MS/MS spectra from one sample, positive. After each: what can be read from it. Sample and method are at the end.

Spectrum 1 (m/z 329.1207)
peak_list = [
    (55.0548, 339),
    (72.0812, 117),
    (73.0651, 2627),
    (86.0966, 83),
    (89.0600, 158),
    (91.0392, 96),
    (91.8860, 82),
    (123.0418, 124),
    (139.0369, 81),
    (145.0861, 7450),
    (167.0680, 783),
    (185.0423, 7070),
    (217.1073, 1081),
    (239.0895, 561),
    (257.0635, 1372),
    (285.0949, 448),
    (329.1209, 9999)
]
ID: Likely formula C13H22O8 ([M+Na]+, ion C13H22NaO8+). RT = 414 s.
Fragment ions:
- m/z 55.0548 C4H7+
- m/z 73.0651 C4H9O+
- m/z 145.0861 C7H13O3+
- m/z 167.0680 C7H12NaO3+
- m/z 185.0423 C6H10NaO5+
- m/z 217.1073 C10H17O5+
- m/z 239.0895 C10H16NaO5+ (C3H6O3 lost)
- m/z 257.0635 C9H14NaO7+ (C4H8O lost)
- m/z 285.0949 C11H18NaO7+ (C2H4O lost)
- m/z 329.1209 C13H22NaO8+ (precursor)

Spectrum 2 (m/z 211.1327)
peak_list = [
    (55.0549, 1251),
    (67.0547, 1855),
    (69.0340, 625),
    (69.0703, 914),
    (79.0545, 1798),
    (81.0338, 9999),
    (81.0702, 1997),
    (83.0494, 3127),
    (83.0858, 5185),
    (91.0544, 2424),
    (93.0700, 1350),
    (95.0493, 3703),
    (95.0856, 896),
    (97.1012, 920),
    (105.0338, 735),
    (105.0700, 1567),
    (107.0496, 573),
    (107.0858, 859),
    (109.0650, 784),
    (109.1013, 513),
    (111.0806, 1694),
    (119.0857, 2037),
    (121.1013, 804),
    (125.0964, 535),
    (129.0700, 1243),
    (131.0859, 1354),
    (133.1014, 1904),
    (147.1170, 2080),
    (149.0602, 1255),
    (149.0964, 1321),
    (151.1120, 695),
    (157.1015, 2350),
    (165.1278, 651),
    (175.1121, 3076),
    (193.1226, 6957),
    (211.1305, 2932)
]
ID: The ion is C12H19O3+. RT = 446 s.
Fragment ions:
- m/z 55.0549 C4H7+
- m/z 67.0547 C5H7+
- m/z 69.0340 C4H5O+
- m/z 69.0703 C5H9+
- m/z 79.0545 C6H7+
- m/z 81.0338 C5H5O+
- m/z 81.0702 C6H9+
- m/z 83.0494 C5H7O+
- m/z 83.0858 C6H11+
- m/z 91.0544 C7H7+
- m/z 93.0700 C7H9+
- m/z 95.0493 C6H7O+
- m/z 95.0856 C7H11+
- m/z 97.1012 C7H13+
- m/z 105.0338 C7H5O+
- m/z 105.0700 C8H9+
- m/z 107.0496 C7H7O+
- m/z 107.0858 C8H11+
- m/z 109.0650 C7H9O+
- m/z 109.1013 C8H13+
- m/z 111.0806 C7H11O+
- m/z 119.0857 C9H11+ (C3H8O3 lost)
- m/z 121.1013 C9H13+ (C3H6O3 lost)
- m/z 125.0964 C8H13O+ (C4H6O2 lost)
- m/z 129.0700 C10H9+ (C2H10O3 lost)
- m/z 131.0859 C10H11+ (C2H8O3 lost)
- m/z 133.1014 C10H13+ (C2H6O3 lost)
- m/z 147.1170 C11H15+ (CH2O2 + H2O lost)
- m/z 149.0602 C9H9O2+ (C3H10O lost)
- m/z 149.0964 C10H13O+ (C2H6O2 lost)
- m/z 151.1120 C10H15O+ (C2H4O2 lost)
- m/z 157.1015 C12H13+ (3 H2O lost)
- m/z 165.1278 C11H17O+ (CH2O2 lost)
- m/z 175.1121 C12H15O+ (2 H2O lost)
- m/z 193.1226 C12H17O2+ (H2O lost)

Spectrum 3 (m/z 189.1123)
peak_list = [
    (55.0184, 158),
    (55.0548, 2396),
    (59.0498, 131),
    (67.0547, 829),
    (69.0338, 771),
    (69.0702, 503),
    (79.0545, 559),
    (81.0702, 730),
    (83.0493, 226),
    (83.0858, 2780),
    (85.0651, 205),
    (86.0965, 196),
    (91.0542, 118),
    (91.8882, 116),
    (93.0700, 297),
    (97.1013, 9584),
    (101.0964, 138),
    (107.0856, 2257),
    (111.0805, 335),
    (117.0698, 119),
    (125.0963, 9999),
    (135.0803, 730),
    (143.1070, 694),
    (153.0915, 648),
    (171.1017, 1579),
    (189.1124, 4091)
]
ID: Level 2: Azelaic acid | C9H16O4 | [M+H]+ | O=C(O)CCCCCCCC(=O)O. Compound class: Fatty Acyls. RT = 416 s.
Fragment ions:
- m/z 55.0184 C3H3O+
- m/z 55.0548 C4H7+
- m/z 59.0498 C3H7O+
- m/z 67.0547 C5H7+
- m/z 69.0338 C4H5O+
- m/z 69.0702 C5H9+
- m/z 79.0545 C6H7+
- m/z 81.0702 C6H9+
- m/z 83.0493 C5H7O+
- m/z 83.0858 C6H11+
- m/z 91.0542 C7H7+ (C2H10O4 lost)
- m/z 93.0700 C7H9+ (C2H8O4 lost)
- m/z 97.1013 C7H13+ (C2H4O4 lost)
- m/z 101.0964 C6H13O+ (C3H4O3 lost)
- m/z 107.0856 C8H11+ (CH6O4 lost)
- m/z 111.0805 C7H11O+ (C2H6O3 lost)
- m/z 117.0698 C9H9+ (H8O4 lost)
- m/z 125.0963 C8H13O+ (CH2O2 + H2O lost)
- m/z 135.0803 C9H11O+ (3 H2O lost)
- m/z 143.1070 C8H15O2+ (CH2O2 lost)
- m/z 153.0915 C9H13O2+ (2 H2O lost)
- m/z 171.1017 C9H15O3+ (H2O lost)
- m/z 189.1124 C9H17O4+ (precursor)

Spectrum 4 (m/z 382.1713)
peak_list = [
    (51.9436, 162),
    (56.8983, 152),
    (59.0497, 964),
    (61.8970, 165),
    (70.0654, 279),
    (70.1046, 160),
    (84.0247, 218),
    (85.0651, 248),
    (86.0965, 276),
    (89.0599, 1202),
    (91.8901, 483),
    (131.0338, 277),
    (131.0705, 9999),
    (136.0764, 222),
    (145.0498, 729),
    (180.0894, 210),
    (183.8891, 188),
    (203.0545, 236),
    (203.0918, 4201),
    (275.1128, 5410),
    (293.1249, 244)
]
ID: Likely formula C15H24O10 ([M+NH4]+, ion C15H28NO10+). Likely class: Carboxylic acids and derivatives. RT = 444 s.
Fragment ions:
- m/z 59.0497 C3H7O+
- m/z 89.0599 C4H9O2+
- m/z 131.0705 C6H11O3+
- m/z 145.0498 C6H9O4+
- m/z 203.0918 C9H15O5+
- m/z 275.1128 C12H19O7+
Possible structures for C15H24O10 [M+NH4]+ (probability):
- 35% CC(O)C(=O)OC(C)C(=O)OCCCOC(=O)C(C)OC(=O)C(C)O
- 9% CC(COC(=O)C(C)OC(=O)C(C)O)OC(=O)C(C)OC(=O)C(C)O (in silico)
- 56% other

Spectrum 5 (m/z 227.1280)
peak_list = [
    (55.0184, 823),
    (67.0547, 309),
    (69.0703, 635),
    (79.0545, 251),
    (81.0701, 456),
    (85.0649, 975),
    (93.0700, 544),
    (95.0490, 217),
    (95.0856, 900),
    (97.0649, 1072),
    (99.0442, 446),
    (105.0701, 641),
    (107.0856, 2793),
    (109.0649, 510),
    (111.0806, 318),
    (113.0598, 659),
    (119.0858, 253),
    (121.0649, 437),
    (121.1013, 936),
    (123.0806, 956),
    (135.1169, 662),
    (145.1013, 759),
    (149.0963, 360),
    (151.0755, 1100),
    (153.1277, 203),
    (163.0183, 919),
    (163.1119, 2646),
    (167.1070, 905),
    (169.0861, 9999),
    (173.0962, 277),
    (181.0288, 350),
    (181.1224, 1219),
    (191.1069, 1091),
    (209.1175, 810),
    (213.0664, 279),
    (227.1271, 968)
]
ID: The ion is C12H19O4+. RT = 419 s.
Fragment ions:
- m/z 55.0184 C3H3O+
- m/z 69.0703 C5H9+
- m/z 81.0701 C6H9+
- m/z 85.0649 C5H9O+
- m/z 93.0700 C7H9+
- m/z 95.0856 C7H11+
- m/z 97.0649 C6H9O+
- m/z 99.0442 C5H7O2+
- m/z 105.0701 C8H9+
- m/z 107.0856 C8H11+
- m/z 109.0649 C7H9O+
- m/z 113.0598 C6H9O2+
- m/z 121.0649 C8H9O+
- m/z 121.1013 C9H13+
- m/z 123.0806 C8H11O+
- m/z 135.1169 C10H15+ (C2H4O4 lost)
- m/z 145.1013 C11H13+ (CH6O4 lost)
- m/z 151.0755 C9H11O2+ (C3H8O2 lost)
- m/z 163.1119 C11H15O+ (CH2O2 + H2O lost)
- m/z 167.1070 C10H15O2+ (C2H4O2 lost)
- m/z 169.0861 C9H13O3+ (C3H6O lost)
- m/z 181.1224 C11H17O2+ (CH2O2 lost)
- m/z 191.1069 C12H15O2+ (2 H2O lost)
- m/z 209.1175 C12H17O3+ (H2O lost)
- m/z 227.1271 C12H19O4+ (precursor)

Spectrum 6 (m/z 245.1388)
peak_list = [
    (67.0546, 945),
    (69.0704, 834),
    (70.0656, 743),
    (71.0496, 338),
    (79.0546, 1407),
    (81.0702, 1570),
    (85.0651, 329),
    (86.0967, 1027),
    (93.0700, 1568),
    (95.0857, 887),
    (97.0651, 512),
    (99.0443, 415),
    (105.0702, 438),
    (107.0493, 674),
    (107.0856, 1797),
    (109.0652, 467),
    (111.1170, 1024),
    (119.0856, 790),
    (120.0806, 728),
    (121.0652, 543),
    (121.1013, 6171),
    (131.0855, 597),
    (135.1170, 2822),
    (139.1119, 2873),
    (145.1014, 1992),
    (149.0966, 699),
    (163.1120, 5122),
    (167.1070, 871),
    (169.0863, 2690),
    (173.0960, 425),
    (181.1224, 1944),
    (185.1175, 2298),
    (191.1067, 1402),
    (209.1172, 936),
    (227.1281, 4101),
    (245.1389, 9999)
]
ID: Ion C12H21O5+; neutral C12H20O5, RDBE 3; structure open. RT = 420 s.
Fragment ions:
- m/z 67.0546 C5H7+
- m/z 69.0704 C5H9+
- m/z 71.0496 C4H7O+
- m/z 79.0546 C6H7+
- m/z 81.0702 C6H9+
- m/z 85.0651 C5H9O+
- m/z 93.0700 C7H9+
- m/z 95.0857 C7H11+
- m/z 97.0651 C6H9O+
- m/z 99.0443 C5H7O2+
- m/z 105.0702 C8H9+
- m/z 107.0493 C7H7O+
- m/z 107.0856 C8H11+
- m/z 109.0652 C7H9O+
- m/z 111.1170 C8H15+
- m/z 119.0856 C9H11+
- m/z 121.0652 C8H9O+
- m/z 121.1013 C9H13+
- m/z 131.0855 C10H11+
- m/z 135.1170 C10H15+
- m/z 139.1119 C9H15O+
- m/z 145.1014 C11H13+
- m/z 149.0966 C10H13O+ (C2H8O4 lost)
- m/z 163.1120 C11H15O+ (CH6O4 lost)
- m/z 167.1070 C10H15O2+ (C2H6O3 lost)
- m/z 169.0863 C9H13O3+ (C3H8O2 lost)
- m/z 173.0960 C12H13O+ (H8O4 lost)
- m/z 181.1224 C11H17O2+ (CH2O2 + H2O lost)
- m/z 185.1175 C10H17O3+ (C2H4O2 lost)
- m/z 191.1067 C12H15O2+ (3 H2O lost)
- m/z 209.1172 C12H17O3+ (2 H2O lost)
- m/z 227.1281 C12H19O4+ (H2O lost)
- m/z 245.1389 C12H21O5+ (precursor)

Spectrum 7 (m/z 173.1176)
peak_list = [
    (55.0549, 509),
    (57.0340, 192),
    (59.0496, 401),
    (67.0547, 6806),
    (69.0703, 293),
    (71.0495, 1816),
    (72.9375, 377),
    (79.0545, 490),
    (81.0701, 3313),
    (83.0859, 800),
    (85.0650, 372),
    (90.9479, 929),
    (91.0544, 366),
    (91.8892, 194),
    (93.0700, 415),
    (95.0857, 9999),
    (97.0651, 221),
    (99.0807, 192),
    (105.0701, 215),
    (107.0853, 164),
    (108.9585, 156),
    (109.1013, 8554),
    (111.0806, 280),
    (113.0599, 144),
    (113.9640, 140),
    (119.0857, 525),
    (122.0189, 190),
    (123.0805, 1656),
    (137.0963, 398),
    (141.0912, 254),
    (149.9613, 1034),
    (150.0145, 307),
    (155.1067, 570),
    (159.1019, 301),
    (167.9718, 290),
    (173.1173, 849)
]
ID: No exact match. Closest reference: FA 9:2 ([M+H]+ 155.1067), shifted by +18.0106 (+H2O). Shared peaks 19, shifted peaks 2. Ion formula C9H17O3+. Suggests water added: a hydrated form, or a less dehydrated ion of the same compound. The link is tentative. RT = 440 s.
Fragment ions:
- m/z 55.0549 C4H7+
- m/z 57.0340 C3H5O+
- m/z 59.0496 C3H7O+
- m/z 67.0547 C5H7+
- m/z 69.0703 C5H9+
- m/z 71.0495 C4H7O+
- m/z 79.0545 C6H7+ (C3H10O3 lost)
- m/z 81.0701 C6H9+ (C3H8O3 lost)
- m/z 83.0859 C6H11+ (C3H6O3 lost)
- m/z 85.0650 C5H9O+ (C4H8O2 lost)
- m/z 91.0544 C7H7+ (C2H10O3 lost)
- m/z 93.0700 C7H9+ (C2H8O3 lost)
- m/z 95.0857 C7H11+ (C2H6O3 lost)
- m/z 97.0651 C6H9O+ (C3H8O2 lost)
- m/z 99.0807 C6H11O+ (C3H6O2 lost)
- m/z 107.0853 C8H11+ (CH6O3 lost)
- m/z 109.1013 C8H13+ (CH2O2 + H2O lost)
- m/z 111.0806 C7H11O+ (C2H6O2 lost)
- m/z 113.0599 C6H9O2+ (C3H8O lost)
- m/z 119.0857 C9H11+ (3 H2O lost)
- m/z 137.0963 C9H13O+ (2 H2O lost)
- m/z 155.1067 C9H15O2+ (H2O lost)
- m/z 173.1173 C9H17O3+ (precursor)

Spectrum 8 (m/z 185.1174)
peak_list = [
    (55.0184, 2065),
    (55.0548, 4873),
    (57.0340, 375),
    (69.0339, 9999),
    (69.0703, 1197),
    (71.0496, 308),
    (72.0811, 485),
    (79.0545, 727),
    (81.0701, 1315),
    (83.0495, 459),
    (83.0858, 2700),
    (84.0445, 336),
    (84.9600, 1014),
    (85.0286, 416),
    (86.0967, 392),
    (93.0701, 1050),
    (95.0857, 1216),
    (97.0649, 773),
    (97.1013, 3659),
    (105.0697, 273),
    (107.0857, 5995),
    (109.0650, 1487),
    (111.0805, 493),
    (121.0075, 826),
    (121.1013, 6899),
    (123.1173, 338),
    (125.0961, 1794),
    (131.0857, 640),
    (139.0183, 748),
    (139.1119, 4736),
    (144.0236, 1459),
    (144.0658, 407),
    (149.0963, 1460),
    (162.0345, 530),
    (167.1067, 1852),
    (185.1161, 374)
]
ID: The ion is C10H17O3+. Co-elutes with scan 6, which gives this ion as a fragment: possibly formed in the source. RT = 420 s.
Fragment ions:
- m/z 55.0184 C3H3O+
- m/z 55.0548 C4H7+
- m/z 69.0339 C4H5O+
- m/z 69.0703 C5H9+
- m/z 79.0545 C6H7+
- m/z 81.0701 C6H9+
- m/z 83.0495 C5H7O+
- m/z 83.0858 C6H11+
- m/z 85.0286 C4H5O2+
- m/z 93.0701 C7H9+ (C3H8O3 lost)
- m/z 95.0857 C7H11+ (C3H6O3 lost)
- m/z 97.0649 C6H9O+ (C4H8O2 lost)
- m/z 97.1013 C7H13+ (C3H4O3 lost)
- m/z 107.0857 C8H11+ (C2H6O3 lost)
- m/z 109.0650 C7H9O+ (C3H8O2 lost)
- m/z 111.0805 C7H11O+ (C3H6O2 lost)
- m/z 121.1013 C9H13+ (CH2O2 + H2O lost)
- m/z 125.0961 C8H13O+ (C2H4O2 lost)
- m/z 131.0857 C10H11+ (3 H2O lost)
- m/z 139.1119 C9H15O+ (CH2O2 lost)
- m/z 149.0963 C10H13O+ (2 H2O lost)
- m/z 167.1067 C10H15O2+ (H2O lost)
- m/z 185.1161 C10H17O3+ (precursor)

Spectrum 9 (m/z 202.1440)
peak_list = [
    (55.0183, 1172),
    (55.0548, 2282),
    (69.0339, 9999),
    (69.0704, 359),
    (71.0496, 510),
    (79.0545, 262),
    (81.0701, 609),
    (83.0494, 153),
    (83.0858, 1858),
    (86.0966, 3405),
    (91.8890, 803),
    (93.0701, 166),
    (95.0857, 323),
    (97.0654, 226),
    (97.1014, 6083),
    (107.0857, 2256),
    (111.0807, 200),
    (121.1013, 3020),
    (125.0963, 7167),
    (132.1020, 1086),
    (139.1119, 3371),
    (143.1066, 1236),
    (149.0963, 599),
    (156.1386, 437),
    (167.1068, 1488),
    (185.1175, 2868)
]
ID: The ion is C10H20NO3+. RT = 419 s.
Fragment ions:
- m/z 55.0183 C3H3O+
- m/z 55.0548 C4H7+
- m/z 69.0339 C4H5O+
- m/z 71.0496 C4H7O+
- m/z 81.0701 C6H9+
- m/z 83.0858 C6H11+
- m/z 86.0966 C5H12N+
- m/z 97.1014 C7H13+
- m/z 107.0857 C8H11+ (C2H9NO3 lost)
- m/z 121.1013 C9H13+ (CH7NO3 lost)
- m/z 125.0963 C8H13O+ (C2H7NO2 lost)
- m/z 132.1020 C6H14NO2+ (C4H6O lost)
- m/z 139.1119 C9H15O+ (CH5NO2 lost)
- m/z 143.1066 C8H15O2+ (C2H5NO lost)
- m/z 149.0963 C10H13O+ (2 H2O + NH3 lost)
- m/z 156.1386 C9H18NO+ (CH2O2 lost)
- m/z 167.1068 C10H15O2+ (H2O + NH3 lost)
- m/z 185.1175 C10H17O3+ (NH3 lost)

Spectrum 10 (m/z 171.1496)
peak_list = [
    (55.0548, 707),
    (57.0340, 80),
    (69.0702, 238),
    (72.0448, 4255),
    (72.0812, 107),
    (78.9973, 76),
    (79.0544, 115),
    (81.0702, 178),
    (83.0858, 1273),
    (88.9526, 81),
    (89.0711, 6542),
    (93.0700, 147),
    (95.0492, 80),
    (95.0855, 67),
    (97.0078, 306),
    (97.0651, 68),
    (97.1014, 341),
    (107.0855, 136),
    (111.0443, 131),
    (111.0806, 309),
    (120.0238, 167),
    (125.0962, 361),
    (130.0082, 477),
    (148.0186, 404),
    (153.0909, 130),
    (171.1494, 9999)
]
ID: Likely formula C9H18N2O ([M+H]+, ion C9H19N2O+). RT = 423 s.
Fragment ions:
- m/z 55.0548 C4H7+
- m/z 72.0448 C3H6NO+ (C6H13N lost)
- m/z 83.0858 C6H11+ (C3H8N2O lost)
- m/z 89.0711 C3H9N2O+ (C6H10 lost)
- m/z 97.1014 C7H13+ (C2H6N2O lost)
- m/z 111.0806 C7H11O+ (C2H8N2 lost)
- m/z 125.0962 C8H13O+ (CH6N2 lost)
- m/z 171.1494 C9H19N2O+ (precursor)
Possible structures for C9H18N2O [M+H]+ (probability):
- 50% 3-Cyclohexyl-1,1-dimethylurea, CN(C)C(=O)NC1CCCCC1
- 50% other

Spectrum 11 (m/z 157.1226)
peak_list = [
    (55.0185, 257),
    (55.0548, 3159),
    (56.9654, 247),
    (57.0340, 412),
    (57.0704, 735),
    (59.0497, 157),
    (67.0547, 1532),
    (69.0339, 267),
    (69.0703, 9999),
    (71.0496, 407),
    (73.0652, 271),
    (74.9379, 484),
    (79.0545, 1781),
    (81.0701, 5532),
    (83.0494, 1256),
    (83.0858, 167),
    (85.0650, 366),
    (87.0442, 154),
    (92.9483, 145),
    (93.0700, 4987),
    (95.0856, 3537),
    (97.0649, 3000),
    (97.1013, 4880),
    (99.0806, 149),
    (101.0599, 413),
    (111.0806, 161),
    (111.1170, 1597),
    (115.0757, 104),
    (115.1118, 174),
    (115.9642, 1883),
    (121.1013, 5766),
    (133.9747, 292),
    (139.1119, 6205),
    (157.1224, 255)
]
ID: Likely formula C9H16O2 ([M+H]+, ion C9H17O2+). RT = 419 s.
Fragment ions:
- m/z 55.0548 C4H7+
- m/z 57.0340 C3H5O+
- m/z 57.0704 C4H9+
- m/z 67.0547 C5H7+ (C4H10O2 lost)
- m/z 69.0703 C5H9+ (C4H8O2 lost)
- m/z 71.0496 C4H7O+ (C5H10O lost)
- m/z 79.0545 C6H7+ (C3H10O2 lost)
- m/z 81.0701 C6H9+ (C3H8O2 lost)
- m/z 83.0494 C5H7O+ (C4H10O lost)
- m/z 93.0700 C7H9+ (C2H8O2 lost)
- m/z 95.0856 C7H11+ (C2H6O2 lost)
- m/z 97.0649 C6H9O+ (C3H8O lost)
- m/z 97.1013 C7H13+ (C2H4O2 lost)
- m/z 101.0599 C5H9O2+ (C4H8 lost)
- m/z 111.1170 C8H15+ (CH2O2 lost)
- m/z 121.1013 C9H13+ (2 H2O lost)
- m/z 139.1119 C9H15O+ (H2O lost)
- m/z 157.1224 C9H17O2+ (precursor)
Possible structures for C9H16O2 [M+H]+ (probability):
- 15% Delta-nonalactone, CCCCC1CCCC(=O)O1
- 5% -Nonanolactone, CCCCCC1CCC(=O)O1
- 4% 3-Methyl-4-octanolide, CCCCC1OC(=O)CC1C
- 76% other

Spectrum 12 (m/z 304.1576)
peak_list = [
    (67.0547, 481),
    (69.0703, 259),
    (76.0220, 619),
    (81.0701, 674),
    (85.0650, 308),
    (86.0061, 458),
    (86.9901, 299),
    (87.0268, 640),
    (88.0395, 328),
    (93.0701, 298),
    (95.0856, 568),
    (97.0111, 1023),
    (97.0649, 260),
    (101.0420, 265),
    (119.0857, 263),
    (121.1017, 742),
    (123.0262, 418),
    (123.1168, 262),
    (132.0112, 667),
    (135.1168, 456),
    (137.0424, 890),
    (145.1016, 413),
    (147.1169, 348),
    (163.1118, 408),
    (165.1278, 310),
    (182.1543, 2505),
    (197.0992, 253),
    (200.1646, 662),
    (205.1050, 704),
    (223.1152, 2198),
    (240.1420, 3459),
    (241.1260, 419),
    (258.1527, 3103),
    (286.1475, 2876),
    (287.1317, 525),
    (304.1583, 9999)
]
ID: Likely formula C14H25NO4S ([M+H]+, ion C14H26NO4S+). Likely class: Carboxylic acids and derivatives. RT = 434 s.
Fragment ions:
- m/z 67.0547 C5H7+
- m/z 69.0703 C5H9+
- m/z 76.0220 C2H6NS+
- m/z 81.0701 C6H9+
- m/z 85.0650 C5H9O+
- m/z 86.0061 C3H4NS+
- m/z 86.9901 C3H3OS+
- m/z 87.0268 C4H7S+
- m/z 88.0395 C3H6NO2+
- m/z 93.0701 C7H9+
- m/z 95.0856 C7H11+
- m/z 97.0111 C5H5S+
- m/z 97.0649 C6H9O+
- m/z 101.0420 C5H9S+
- m/z 119.0857 C9H11+
- m/z 121.1017 C9H13+
- m/z 123.0262 C7H7S+
- m/z 123.1168 C9H15+
- m/z 132.0112 C4H6NO2S+
- m/z 135.1168 C10H15+
- m/z 137.0424 C8H9S+
- m/z 145.1016 C11H13+
- m/z 147.1169 C11H15+
- m/z 163.1118 C11H15O+
- m/z 165.1278 C11H17O+
- m/z 182.1543 C11H20NO+
- m/z 197.0992 C11H17OS+
- m/z 200.1646 C11H22NO2+
- m/z 205.1050 C13H17S+ (CH9NO4 lost)
- m/z 223.1152 C13H19OS+ (CH7NO3 lost)
- m/z 240.1420 C13H22NOS+ (CH2O2 + H2O lost)
- m/z 241.1260 C13H21O2S+ (CH5NO2 lost)
- m/z 258.1527 C13H24NO2S+ (CH2O2 lost)
- m/z 286.1475 C14H24NO3S+ (H2O lost)
- m/z 287.1317 C14H23O4S+ (NH3 lost)
- m/z 304.1583 C14H26NO4S+ (precursor)
Possible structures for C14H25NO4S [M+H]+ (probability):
- 15% O=C(O)CCCCCCCCCC1NC(C(=O)O)CS1 (in silico)
- 85% other

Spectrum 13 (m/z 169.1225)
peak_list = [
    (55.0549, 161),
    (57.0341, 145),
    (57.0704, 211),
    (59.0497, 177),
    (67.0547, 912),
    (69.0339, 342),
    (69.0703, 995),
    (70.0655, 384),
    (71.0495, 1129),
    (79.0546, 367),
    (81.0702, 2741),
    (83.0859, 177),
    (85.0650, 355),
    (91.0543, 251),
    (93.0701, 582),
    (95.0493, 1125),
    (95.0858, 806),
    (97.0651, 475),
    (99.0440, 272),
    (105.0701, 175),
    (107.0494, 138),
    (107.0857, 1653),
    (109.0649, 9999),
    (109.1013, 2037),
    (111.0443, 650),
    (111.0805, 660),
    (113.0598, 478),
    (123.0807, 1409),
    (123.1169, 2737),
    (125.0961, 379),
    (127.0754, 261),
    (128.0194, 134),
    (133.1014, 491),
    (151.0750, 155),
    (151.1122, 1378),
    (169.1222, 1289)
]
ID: The ion is C10H17O2+. RT = 440 s.
Fragment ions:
- m/z 67.0547 C5H7+
- m/z 69.0703 C5H9+
- m/z 71.0495 C4H7O+ (C6H10O lost)
- m/z 81.0702 C6H9+ (C4H8O2 lost)
- m/z 93.0701 C7H9+ (C3H8O2 lost)
- m/z 95.0493 C6H7O+ (C4H10O lost)
- m/z 95.0858 C7H11+ (C3H6O2 lost)
- m/z 97.0651 C6H9O+ (C4H8O lost)
- m/z 107.0857 C8H11+ (C2H6O2 lost)
- m/z 109.0649 C7H9O+ (C3H8O lost)
- m/z 109.1013 C8H13+ (C2H4O2 lost)
- m/z 111.0443 C6H7O2+ (C4H10 lost)
- m/z 111.0805 C7H11O+ (C3H6O lost)
- m/z 113.0598 C6H9O2+ (C4H8 lost)
- m/z 123.0807 C8H11O+ (C2H6O lost)
- m/z 123.1169 C9H15+ (CH2O2 lost)
- m/z 133.1014 C10H13+ (2 H2O lost)
- m/z 151.1122 C10H15O+ (H2O lost)
- m/z 169.1222 C10H17O2+ (precursor)

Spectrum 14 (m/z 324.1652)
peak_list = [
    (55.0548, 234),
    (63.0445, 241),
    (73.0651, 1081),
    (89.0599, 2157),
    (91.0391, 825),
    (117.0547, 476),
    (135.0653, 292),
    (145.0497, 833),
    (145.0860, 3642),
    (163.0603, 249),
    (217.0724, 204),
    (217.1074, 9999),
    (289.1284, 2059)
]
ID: Likely formula C13H22O8 ([M+NH4]+, ion C13H26NO8+). RT = 412 s.
Fragment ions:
- m/z 73.0651 C4H9O+
- m/z 89.0599 C4H9O2+
- m/z 91.0391 C3H7O3+
- m/z 117.0547 C5H9O3+
- m/z 145.0497 C6H9O4+
- m/z 145.0860 C7H13O3+
- m/z 217.1074 C10H17O5+
- m/z 289.1284 C13H21O7+ (H2O + NH3 lost)

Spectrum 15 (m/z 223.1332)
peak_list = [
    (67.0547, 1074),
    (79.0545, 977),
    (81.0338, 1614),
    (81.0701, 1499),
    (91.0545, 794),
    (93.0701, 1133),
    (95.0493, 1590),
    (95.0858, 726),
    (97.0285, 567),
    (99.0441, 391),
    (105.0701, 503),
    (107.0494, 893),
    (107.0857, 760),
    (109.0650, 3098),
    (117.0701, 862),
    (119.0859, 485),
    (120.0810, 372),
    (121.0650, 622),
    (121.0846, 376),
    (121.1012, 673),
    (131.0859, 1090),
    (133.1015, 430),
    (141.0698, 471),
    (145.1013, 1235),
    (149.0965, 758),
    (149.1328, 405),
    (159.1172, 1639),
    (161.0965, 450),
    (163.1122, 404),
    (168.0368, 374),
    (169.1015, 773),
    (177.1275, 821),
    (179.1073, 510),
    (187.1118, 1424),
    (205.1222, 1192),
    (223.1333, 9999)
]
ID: C13H19O3+ fits the precursor and fragments; [M+H]+ of C13H18O3. Structure not assigned. RT = 409 s.
Fragment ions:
- m/z 67.0547 C5H7+
- m/z 79.0545 C6H7+
- m/z 81.0338 C5H5O+
- m/z 81.0701 C6H9+
- m/z 91.0545 C7H7+
- m/z 93.0701 C7H9+
- m/z 95.0493 C6H7O+
- m/z 95.0858 C7H11+
- m/z 97.0285 C5H5O2+
- m/z 99.0441 C5H7O2+
- m/z 105.0701 C8H9+
- m/z 107.0494 C7H7O+
- m/z 107.0857 C8H11+
- m/z 109.0650 C7H9O+
- m/z 117.0701 C9H9+
- m/z 119.0859 C9H11+
- m/z 121.0650 C8H9O+
- m/z 121.1012 C9H13+
- m/z 131.0859 C10H11+ (C3H8O3 lost)
- m/z 133.1015 C10H13+ (C3H6O3 lost)
- m/z 141.0698 C11H9+ (C2H10O3 lost)
- m/z 145.1013 C11H13+ (C2H6O3 lost)
- m/z 149.0965 C10H13O+ (C3H6O2 lost)
- m/z 149.1328 C11H17+ (C2H2O3 lost)
- m/z 159.1172 C12H15+ (CH2O2 + H2O lost)
- m/z 161.0965 C11H13O+ (C2H6O2 lost)
- m/z 163.1122 C11H15O+ (C2H4O2 lost)
- m/z 169.1015 C13H13+ (3 H2O lost)
- m/z 177.1275 C12H17O+ (CH2O2 lost)
- m/z 179.1073 C11H15O2+ (C2H4O lost)
- m/z 187.1118 C13H15O+ (2 H2O lost)
- m/z 205.1222 C13H17O2+ (H2O lost)
- m/z 223.1333 C13H19O3+ (precursor)

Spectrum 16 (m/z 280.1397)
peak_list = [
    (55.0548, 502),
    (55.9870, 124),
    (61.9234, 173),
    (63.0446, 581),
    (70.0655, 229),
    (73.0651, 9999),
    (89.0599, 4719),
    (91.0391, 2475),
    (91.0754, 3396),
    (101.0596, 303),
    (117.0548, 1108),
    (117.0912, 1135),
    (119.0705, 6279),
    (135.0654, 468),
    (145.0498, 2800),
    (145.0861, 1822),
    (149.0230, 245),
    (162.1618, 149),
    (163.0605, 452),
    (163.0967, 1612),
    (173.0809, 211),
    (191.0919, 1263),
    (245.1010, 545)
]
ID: The ion is C11H22NO7+. RT = 421 s.
Fragment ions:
- m/z 55.0548 C4H7+
- m/z 63.0446 C2H7O2+
- m/z 73.0651 C4H9O+
- m/z 89.0599 C4H9O2+
- m/z 91.0391 C3H7O3+
- m/z 91.0754 C4H11O2+
- m/z 117.0548 C5H9O3+
- m/z 117.0912 C6H13O2+
- m/z 119.0705 C5H11O3+
- m/z 135.0654 C5H11O4+
- m/z 145.0498 C6H9O4+
- m/z 145.0861 C7H13O3+
- m/z 163.0605 C6H11O5+
- m/z 163.0967 C7H15O4+
- m/z 191.0919 C8H15O5+ (C3H7NO2 lost)

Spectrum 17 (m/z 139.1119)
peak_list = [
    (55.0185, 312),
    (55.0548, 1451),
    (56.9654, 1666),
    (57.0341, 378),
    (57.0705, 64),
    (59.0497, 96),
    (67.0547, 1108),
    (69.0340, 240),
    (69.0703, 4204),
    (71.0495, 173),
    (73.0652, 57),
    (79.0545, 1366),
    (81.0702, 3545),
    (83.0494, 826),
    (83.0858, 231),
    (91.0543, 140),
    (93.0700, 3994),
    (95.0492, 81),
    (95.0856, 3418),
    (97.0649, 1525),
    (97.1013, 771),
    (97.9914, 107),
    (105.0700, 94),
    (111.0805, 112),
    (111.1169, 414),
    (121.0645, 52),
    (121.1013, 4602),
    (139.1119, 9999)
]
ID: The ion is C9H15O+. RT = 421 s.
Fragment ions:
- m/z 55.0185 C3H3O+ (C6H12 lost)
- m/z 55.0548 C4H7+ (C5H8O lost)
- m/z 57.0341 C3H5O+ (C6H10 lost)
- m/z 67.0547 C5H7+ (C4H8O lost)
- m/z 69.0340 C4H5O+ (C5H10 lost)
- m/z 69.0703 C5H9+ (C4H6O lost)
- m/z 79.0545 C6H7+ (C3H8O lost)
- m/z 81.0702 C6H9+ (C3H6O lost)
- m/z 83.0494 C5H7O+ (C4H8 lost)
- m/z 83.0858 C6H11+ (C3H4O lost)
- m/z 93.0700 C7H9+ (C2H6O lost)
- m/z 95.0856 C7H11+ (C2H4O lost)
- m/z 97.0649 C6H9O+ (C3H6 lost)
- m/z 97.1013 C7H13+ (C2H2O lost)
- m/z 111.1169 C8H15+ (CO lost)
- m/z 121.1013 C9H13+ (H2O lost)
- m/z 139.1119 C9H15O+ (precursor)

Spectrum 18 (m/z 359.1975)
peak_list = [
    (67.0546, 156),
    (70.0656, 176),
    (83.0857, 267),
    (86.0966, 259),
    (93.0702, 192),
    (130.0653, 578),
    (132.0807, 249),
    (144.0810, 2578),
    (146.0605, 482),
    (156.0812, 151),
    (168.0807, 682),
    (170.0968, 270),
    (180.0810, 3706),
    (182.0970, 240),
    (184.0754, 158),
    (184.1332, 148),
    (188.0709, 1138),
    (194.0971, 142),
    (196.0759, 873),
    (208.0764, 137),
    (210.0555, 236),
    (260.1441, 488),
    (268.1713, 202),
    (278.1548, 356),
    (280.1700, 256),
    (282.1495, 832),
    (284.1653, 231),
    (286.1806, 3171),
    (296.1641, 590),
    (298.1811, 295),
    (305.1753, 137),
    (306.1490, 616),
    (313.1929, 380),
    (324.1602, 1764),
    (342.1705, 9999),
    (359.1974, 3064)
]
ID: Likely formula C20H26N2O4 ([M+H]+, ion C20H27N2O4+). RT = 431 s.
Fragment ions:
- m/z 130.0653 C9H8N+
- m/z 144.0810 C10H10N+
- m/z 146.0605 C9H8NO+
- m/z 168.0807 C12H10N+
- m/z 180.0810 C13H10N+
- m/z 188.0709 C11H10NO2+
- m/z 196.0759 C13H10NO+
- m/z 260.1441 C19H18N+ (CH9NO4 lost)
- m/z 282.1495 C18H20NO2+ (C2H7NO2 lost)
- m/z 286.1806 C18H24NO2+ (C2H3NO2 lost)
- m/z 296.1641 C19H22NO2+ (CH5NO2 lost)
- m/z 306.1490 C20H20NO2+ (2 H2O + NH3 lost)
- m/z 324.1602 C20H22NO3+ (H2O + NH3 lost)
- m/z 342.1705 C20H24NO4+ (NH3 lost)
- m/z 359.1974 C20H27N2O4+ (precursor)
Possible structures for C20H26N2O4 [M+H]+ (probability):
- 17% O=C(O)CCCCCCCC1NC(C(=O)O)Cc2c1[nH]c1ccccc21 (in silico)
- 83% other

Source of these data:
Organism: Bacteroides thetaiotaomicron
MS platform: Q Exactive
Sample metadata: method: C18 reverse phase, positive mode, Q Exactive; strain: VPI-5482; medium: PSB; time: 0 h; extract: C18 SPE, methanol-water (1:1); treatment: Pickles extract
Study: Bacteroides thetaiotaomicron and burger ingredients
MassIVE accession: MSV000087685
